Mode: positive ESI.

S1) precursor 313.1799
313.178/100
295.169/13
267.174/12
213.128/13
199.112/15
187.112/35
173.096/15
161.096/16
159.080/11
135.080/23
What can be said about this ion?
Not annotated. Elutes at 493 s.

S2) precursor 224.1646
224.165/100 C13H22NO2+ precursor
206.154/78 C13H20NO+ loss of H2O
180.138/2
178.122/5 C11H16NO+ loss of C2H6O
164.107/25 C10H14NO+ loss of C3H8O
163.099/4
152.107/4 C9H14NO+ loss of C4H8O
150.091/3
138.091/2
136.076/2
What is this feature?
Likely formula C13H21NO2 ([M+H]+, ion C13H22NO2+). Confidence 0.86. Elutes at 494 s.

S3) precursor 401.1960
401.194/100 C23H29O6+ precursor
383.183/13
359.185/6 C21H27O5+ loss of C2H2O
341.174/4 C21H25O4+ loss of C2H4O2
269.152/4
243.138/5 C16H19O2+
221.116/5 C13H17O3+
204.115/8 C13H16O2+•
189.091/26 C12H13O2+
107.086/4 C8H11+
Which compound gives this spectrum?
The ion is C23H29O6+. Confidence 1.00. Elutes at 495 s.

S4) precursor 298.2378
298.236/6 C17H32NO3+ precursor
280.227/11 C17H30NO2+ loss of H2O
263.164/6
238.217/49 C15H28NO+ loss of C2H4O2
220.206/8 C15H26N+ loss of C2H6O3
182.154/59 C11H20NO+
140.143/13 C9H18N+
123.117/8 C9H15+
100.076/100 C5H10NO+
81.070/25 C6H9+
What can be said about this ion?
The ion is C17H32NO3+. Confidence 1.00. Elutes at 498 s.

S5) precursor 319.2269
319.227/39 C20H31O3+ precursor
301.216/41 C20H29O2+ loss of H2O
301.180/38
125.096/100 C8H13O+
121.101/38
109.101/50 C8H13+
107.085/71 C8H11+
95.085/53 C7H11+
93.070/38 C7H9+
81.070/35 C6H9+
Annotation?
The ion is C20H31O3+. Confidence 1.00. Elutes at 498 s.

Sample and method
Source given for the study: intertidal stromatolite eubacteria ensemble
Acquired on: Q Exactive
Sample: method: C18 reverse phase, positive ESI, Q Exactive; material: pool water (dissolved organic matter); setting: stromatolite barrage pool; extract: methanol (100%); site: S8
Data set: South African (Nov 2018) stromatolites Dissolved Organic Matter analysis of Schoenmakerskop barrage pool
